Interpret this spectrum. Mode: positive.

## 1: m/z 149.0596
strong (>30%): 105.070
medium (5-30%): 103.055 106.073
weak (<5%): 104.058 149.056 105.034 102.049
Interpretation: Ion formula probably C9H9O2+. Observed at 2.8 min.
Assigned peaks: 105.070 C8H9+ (CO2 lost); 103.055 C8H7+ (CH2O2 lost)

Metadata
Species: Cyanobacteria
Acquired on: maXis
Title: Cyanobacteria Plate 32 33 34
